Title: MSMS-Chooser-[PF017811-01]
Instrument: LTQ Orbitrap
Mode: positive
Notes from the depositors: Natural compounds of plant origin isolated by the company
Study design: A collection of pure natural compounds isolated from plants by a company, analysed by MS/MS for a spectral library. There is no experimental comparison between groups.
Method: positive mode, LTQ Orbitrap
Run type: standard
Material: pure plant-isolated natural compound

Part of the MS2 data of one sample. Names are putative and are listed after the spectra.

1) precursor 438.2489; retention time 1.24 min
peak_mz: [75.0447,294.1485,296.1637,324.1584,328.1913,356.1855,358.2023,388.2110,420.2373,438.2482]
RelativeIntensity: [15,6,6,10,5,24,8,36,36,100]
ann: ["C3H7O2+",null,null,"C20H22NO3+","C20H26NO3+","C21H26NO4+ loss of C2H10O3","C21H28NO4+ loss of C2H8O3","C22H30NO5+ loss of CH6O2","C23H34NO6+ loss of H2O","C23H36NO7+ precursor"]
2) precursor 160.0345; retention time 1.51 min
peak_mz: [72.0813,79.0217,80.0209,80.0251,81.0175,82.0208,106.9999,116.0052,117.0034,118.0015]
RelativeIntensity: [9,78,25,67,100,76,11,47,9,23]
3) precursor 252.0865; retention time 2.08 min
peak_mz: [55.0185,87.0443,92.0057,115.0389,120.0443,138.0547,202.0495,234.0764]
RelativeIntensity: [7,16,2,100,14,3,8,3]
ann: ["C3H3O+","C4H7O2+",null,"C5H7O3+","C7H6NO+",null,"C11H8NO3+ loss of CH6O2",null]
4) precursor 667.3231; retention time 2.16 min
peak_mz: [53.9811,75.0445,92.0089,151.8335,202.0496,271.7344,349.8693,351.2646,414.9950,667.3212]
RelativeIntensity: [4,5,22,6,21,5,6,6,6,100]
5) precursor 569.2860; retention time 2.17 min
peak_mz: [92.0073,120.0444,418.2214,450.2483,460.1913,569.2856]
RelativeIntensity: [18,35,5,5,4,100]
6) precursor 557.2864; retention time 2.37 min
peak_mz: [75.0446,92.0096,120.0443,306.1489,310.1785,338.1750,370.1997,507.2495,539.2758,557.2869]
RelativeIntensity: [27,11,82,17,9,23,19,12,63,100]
ann: ["C3H7O2+",null,"C7H6NO+","C20H20NO2+","C20H24NO2+","C21H24NO3+","C22H28NO4+","C29H35N2O6+ loss of CH6O2","C30H39N2O7+ loss of H2O","C30H41N2O8+ precursor"]
7) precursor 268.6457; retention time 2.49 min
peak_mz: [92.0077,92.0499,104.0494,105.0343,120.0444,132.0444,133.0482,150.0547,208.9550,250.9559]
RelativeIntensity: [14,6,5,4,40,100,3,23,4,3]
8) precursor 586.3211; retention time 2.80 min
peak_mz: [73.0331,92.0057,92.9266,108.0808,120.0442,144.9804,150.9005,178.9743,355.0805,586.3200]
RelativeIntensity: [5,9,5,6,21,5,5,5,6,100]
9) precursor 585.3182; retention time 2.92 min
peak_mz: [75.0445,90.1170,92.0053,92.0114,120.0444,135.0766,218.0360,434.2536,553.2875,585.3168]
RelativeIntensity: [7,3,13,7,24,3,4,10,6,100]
ann: ["C3H7O2+",null,null,null,"C7H6NO+","C4H11N2O3+",null,"C24H36NO6+",null,"C32H45N2O8+ precursor"]
10) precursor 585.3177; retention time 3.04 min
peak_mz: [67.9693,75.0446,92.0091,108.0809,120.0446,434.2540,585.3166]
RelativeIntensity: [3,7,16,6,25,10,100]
ann: [null,"C3H7O2+",null,"C7H10N+","C7H6NO+","C24H36NO6+","C32H45N2O8+ precursor"]
11) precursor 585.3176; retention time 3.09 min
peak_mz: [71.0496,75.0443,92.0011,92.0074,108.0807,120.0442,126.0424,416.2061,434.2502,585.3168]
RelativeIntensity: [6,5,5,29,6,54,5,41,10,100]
ann: ["C4H7O+","C3H7O2+",null,null,"C7H10N+","C7H6NO+",null,"C23H30NO6+",null,"C32H45N2O8+ precursor"]
12) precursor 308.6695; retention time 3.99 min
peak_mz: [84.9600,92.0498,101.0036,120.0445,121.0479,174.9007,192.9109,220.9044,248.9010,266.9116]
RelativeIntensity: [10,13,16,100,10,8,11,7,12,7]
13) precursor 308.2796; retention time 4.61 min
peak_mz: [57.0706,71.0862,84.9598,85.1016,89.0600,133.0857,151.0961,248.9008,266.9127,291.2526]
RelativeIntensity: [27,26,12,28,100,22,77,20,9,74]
ann: ["C4H9+","C5H11+",null,"C6H13+",null,null,"C6H15O4+",null,null,"C16H35O4+ loss of NH3"]
14) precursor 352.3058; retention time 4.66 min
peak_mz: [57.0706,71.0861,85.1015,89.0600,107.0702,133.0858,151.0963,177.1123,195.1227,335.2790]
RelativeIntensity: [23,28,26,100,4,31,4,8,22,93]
ann: ["C4H9+","C5H11+","C6H13+",null,null,null,"C6H15O4+",null,"C8H19O5+","C18H39O5+ loss of NH3"]
15) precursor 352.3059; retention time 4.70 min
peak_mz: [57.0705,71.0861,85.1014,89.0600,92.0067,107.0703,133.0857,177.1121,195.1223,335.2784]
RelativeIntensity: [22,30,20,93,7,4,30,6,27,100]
ann: ["C4H9+","C5H11+","C6H13+",null,null,"C4H11O3+",null,null,"C8H19O5+","C18H39O5+ loss of NH3"]
16) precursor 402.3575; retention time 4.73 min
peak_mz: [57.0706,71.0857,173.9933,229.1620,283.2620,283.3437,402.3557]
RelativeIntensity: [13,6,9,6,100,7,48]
ann: ["C4H9+","C5H11+",null,null,"C18H35O2+",null,"C23H48NO4+ precursor"]
17) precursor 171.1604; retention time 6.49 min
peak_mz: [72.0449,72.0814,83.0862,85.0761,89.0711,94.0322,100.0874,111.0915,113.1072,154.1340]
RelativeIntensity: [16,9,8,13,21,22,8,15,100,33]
ann: [null,"C4H10N+ loss of C4H9N3","C6H11+ loss of C2H8N4","C4H9N2+ loss of C4H10N2",null,null,"C4H10N3+ loss of C4H9N","C6H11N2+ loss of C2H8N2","C6H13N2+ loss of C2H6N2","C8H16N3+ loss of NH3"]
18) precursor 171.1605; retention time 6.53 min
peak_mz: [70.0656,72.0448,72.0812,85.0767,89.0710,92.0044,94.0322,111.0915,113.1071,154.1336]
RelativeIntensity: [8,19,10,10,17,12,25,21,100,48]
ann: ["C4H8N+",null,"C4H10N+ loss of C4H9N3","C4H9N2+ loss of C4H10N2",null,null,null,"C6H11N2+ loss of C2H8N2","C6H13N2+ loss of C2H6N2","C8H16N3+ loss of NH3"]
19) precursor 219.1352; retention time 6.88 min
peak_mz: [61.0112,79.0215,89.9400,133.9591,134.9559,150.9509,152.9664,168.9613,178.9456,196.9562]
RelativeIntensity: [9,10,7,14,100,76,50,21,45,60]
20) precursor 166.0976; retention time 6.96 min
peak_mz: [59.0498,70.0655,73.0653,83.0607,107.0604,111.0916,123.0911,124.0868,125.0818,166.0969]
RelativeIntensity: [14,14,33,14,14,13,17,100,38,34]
ann: ["C3H7O+","C4H8N+ loss of C4H4N2O","C4H9O+ loss of C4H3N3","C4H7N2+ loss of C4H5NO","C6H7N2+ loss of C2H5NO","C6H11N2+ loss of C2HNO","C7H11N2+ loss of HNCO","C6H10N3+ loss of C2H2O",null,"C8H12N3O+ precursor"]

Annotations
1 (438.2489): C23H36NO7+; most likely C23H35NO7 as [M+H]+. No structure assigned.
2 (160.0345): No annotation.
3 (252.0865): C12H14NO5+; most likely C12H13NO5 as [M+H]+. No structure assigned.
Possible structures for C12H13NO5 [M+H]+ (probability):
- 2-[(4-methoxy-4-oxobutanoyl)amino]benzoic acid, COC(=O)CCC(=O)Nc1ccccc1C(=O)O (in silico), p=20%
- none of these, p=80%
4 (667.3231): Not annotated.
5 (569.2860): No confident match or formula.
6 (557.2864): C30H41N2O8+; most likely C30H40N2O8 as [M+H]+. No structure assigned.
Possible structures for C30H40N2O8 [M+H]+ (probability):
- COC1CC2(O)C3C(OC)C1CC3C13C(OC)CCC4(COC(=O)c5ccccc5N)C=NC1C2(O)C(OC)C43, p=16%
- none of these, p=84%
7 (268.6457): Not annotated.
8 (586.3211): Not annotated.
9 (585.3182): Composition C32H45N2O8+; not identified further.
10 (585.3177): Composition C32H45N2O8+; not identified further.
11 (585.3176): Composition C32H45N2O8+; not identified further.
12 (308.6695): Not annotated.
13 (308.2796): C16H38NO4+; most likely C16H34O4 as [M+NH4]+. No structure assigned.
Possible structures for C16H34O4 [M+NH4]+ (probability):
- 2-[2-(2-decoxyethoxy)ethoxy]ethanol, CCCCCCCCCCOCCOCCOCCO, p=49%
- 2-[2-[2-(8-methylnonoxy)ethoxy]ethoxy]ethanol, CC(C)CCCCCCCOCCOCCOCCO, p=14%
- 2-[2-[2-(3-methylnonoxy)ethoxy]ethoxy]ethanol, CCCCCCC(C)CCOCCOCCOCCO, p=6%
- 2-[2-[2-(7-methylnonoxy)ethoxy]ethoxy]ethanol, CCC(C)CCCCCCOCCOCCOCCO, p=4%
- none of these, p=27%
14 (352.3058): C18H42NO5+; most likely C18H38O5 as [M+NH4]+. No structure assigned. Likely class: Organooxygen compounds.
Possible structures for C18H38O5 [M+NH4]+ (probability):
- 2-[2-[2-(2-decoxyethoxy)ethoxy]ethoxy]ethanol, CCCCCCCCCCOCCOCCOCCOCCO, p=37%
- 2-[2-[2-[2-(8-methylnonoxy)ethoxy]ethoxy]ethoxy]ethanol, CC(C)CCCCCCCOCCOCCOCCOCCO, p=5%
- none of these, p=58%
15 (352.3059): C18H42NO5+; most likely C18H38O5 as [M+NH4]+. No structure assigned.
Possible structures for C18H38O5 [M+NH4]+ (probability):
- 2-[2-[2-(2-decoxyethoxy)ethoxy]ethoxy]ethanol, CCCCCCCCCCOCCOCCOCCOCCO, p=37%
- 2-[2-[2-[2-(8-methylnonoxy)ethoxy]ethoxy]ethoxy]ethanol, CC(C)CCCCCCCOCCOCCOCCOCCO, p=5%
- none of these, p=58%
16 (402.3575): Composition C23H48NO4+; not identified further.
Possible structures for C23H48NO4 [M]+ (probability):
- 2-hexadecanoyloxyethyl-bis(2-hydroxyethyl)-methylazanium, CCCCCCCCCCCCCCCC(=O)OCC[N+](C)(CCO)CCO, p=37%
- none of these, p=63%
17 (171.1604): C8H19N4+; most likely C8H18N4 as [M+H]+. No structure assigned.
18 (171.1605): C8H19N4+; most likely C8H18N4 as [M+H]+. No structure assigned.
19 (219.1352): Not annotated.
20 (166.0976): C8H12N3O+; most likely C8H11N3O as [M+H]+. No structure assigned.
